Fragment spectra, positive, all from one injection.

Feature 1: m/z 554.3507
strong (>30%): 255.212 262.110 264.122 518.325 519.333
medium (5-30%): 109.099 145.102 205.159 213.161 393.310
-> Composition C30H52NO6S+; not identified further. Class: Steroids and steroid derivatives. It comes off at 322 s.
Fragment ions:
205.159 C14H21O+
213.161 C16H21+
255.212 C16H31S+
262.110 C11H20NO4S+
264.122 C14H18NO4+
518.325 C30H48NO4S+ (2 H2O lost)

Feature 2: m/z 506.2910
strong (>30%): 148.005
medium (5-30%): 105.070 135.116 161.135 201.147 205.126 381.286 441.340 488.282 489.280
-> Taurolithocholic acid, CC(CCC(=O)NCCS(=O)(=O)O)C1CCC2C3CCC4CC(O)CCC4(C)C3CCC12C or a close isomer (C26H45NO5S, [M+Na]+). Class: Steroids and steroid derivatives. It comes off at 318 s.
Structure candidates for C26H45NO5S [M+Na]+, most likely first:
Taurolithocholic acid, CC(CCC(=O)NCCS(=O)(=O)O)C1CCC2C3CCC4CC(O)CCC4(C)C3CCC12C: 20%
CC(CCC(=O)NCCS(=O)(=O)O)C1CCC2C3C(O)CC4CCCCC4(C)C3CCC12C: 10%
CCC1C(O)C2C3CCC(C(C)CC(=O)NS(C)(=O)=O)C3(C)CCC2C2(C)CCC(O)CC12: 5%
something else: 65%
Fragment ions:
105.070 C8H9+
135.116 C10H15+
161.135 C9H21S+
201.147 C11H21O3+
205.126 C10H21O2S+
488.282 C26H43NNaO4S+ (H2O lost)

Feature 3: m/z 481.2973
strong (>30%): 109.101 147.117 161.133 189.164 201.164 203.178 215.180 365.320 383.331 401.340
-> Ion formula probably C27H45O5S+. Class: Steroids and steroid derivatives. It comes off at 319 s.
Fragment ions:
109.101 C8H13+
147.117 C11H15+
161.133 C12H17+
189.164 C14H21+
201.164 C15H21+
203.178 C15H23+
215.180 C16H23+
365.320 C24H45S+ (C3O5 lost)
383.331 C27H43O+ (H2O4S lost)
401.340 C27H45O2+ (SO3 lost)

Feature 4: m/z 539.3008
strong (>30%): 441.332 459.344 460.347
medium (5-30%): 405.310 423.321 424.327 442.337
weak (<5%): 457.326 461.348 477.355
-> Likely formula C27H48O7S ([M+Na]+, ion C27H48NaO7S+). Class: Steroids and steroid derivatives. It comes off at 319 s.
Structure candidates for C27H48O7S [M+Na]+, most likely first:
CC(C)C(CCC(C)C1CC(O)C2C3CC(O)C4CC(O)CCC4(C)C3CCC12C)OS(=O)(=O)O: 7%
CC(C)C(CCC(C)C1CCC2C3C(O)CC4CC(O)CCC4(C)C3CC(O)C12C)OS(=O)(=O)O (in silico): 3%
something else: 90%
Fragment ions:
441.332 C27H46NaO3+ (H2O4S lost)
459.344 C27H48NaO4+ (SO3 lost)

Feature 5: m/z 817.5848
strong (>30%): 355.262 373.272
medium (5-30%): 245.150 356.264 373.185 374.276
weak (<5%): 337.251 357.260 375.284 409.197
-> Composition C48H81O10+; not identified further. Class: Steroids and steroid derivatives. It comes off at 298 s.
Structure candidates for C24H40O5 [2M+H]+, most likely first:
cholic acid, CC(CCC(=O)O)C1CCC2C3C(O)CC4CC(O)CCC4(C)C3CC(O)C12C: 30%
something else: 70%
Fragment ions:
337.251 C24H33O+
355.262 C24H35O2+
357.260 C20H37O5+
373.185 C18H29O8+
373.272 C24H37O3+

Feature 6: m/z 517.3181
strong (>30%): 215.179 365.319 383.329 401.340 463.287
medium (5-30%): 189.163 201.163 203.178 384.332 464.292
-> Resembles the [M+H-H2O]+ spectrum of a known compound (CC(CCCC(C)(O)COS(=O)(=O)O)C1CCC2C3C(O)CC4CC(O)CCC4(C)C3CC(O)C12C, m/z 515.3037); the precursor differs by +H2. That gives C27H49O7S+. Suggests two more hydrogens (a reduced form). Treat the relationship as a lead only. It comes off at 319 s.
Fragment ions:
189.163 C14H21+
201.163 C15H21+
203.178 C15H23+
215.179 C16H23+
401.340 C24H49O2S+ (C3O5 lost)
463.287 C27H43O4S+ (3 H2O lost)

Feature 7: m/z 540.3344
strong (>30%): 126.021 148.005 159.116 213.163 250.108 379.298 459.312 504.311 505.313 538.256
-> Composition C29H50NO6S+; not identified further. Class: Steroids and steroid derivatives. It comes off at 293 s.
Fragment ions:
126.021 C2H8NO3S+
148.005 C4H6NO3S+
159.116 C12H15+
213.163 C16H21+
379.298 C27H39O+ (C2H11NO5S lost)
504.311 C29H46NO4S+ (2 H2O lost)

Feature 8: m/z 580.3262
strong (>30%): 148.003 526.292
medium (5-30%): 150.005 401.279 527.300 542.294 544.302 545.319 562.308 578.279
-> Likely formula C29H51NO7S ([M+Na]+, ion C29H51NNaO7S+). Class: Steroids and steroid derivatives. It comes off at 296 s.

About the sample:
Source given for the study: animalia
Mass spectrometer: maXis
Preparation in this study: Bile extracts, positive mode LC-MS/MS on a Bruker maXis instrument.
Method: positive mode LC-MS/MS, maXis
Material: bile
Title: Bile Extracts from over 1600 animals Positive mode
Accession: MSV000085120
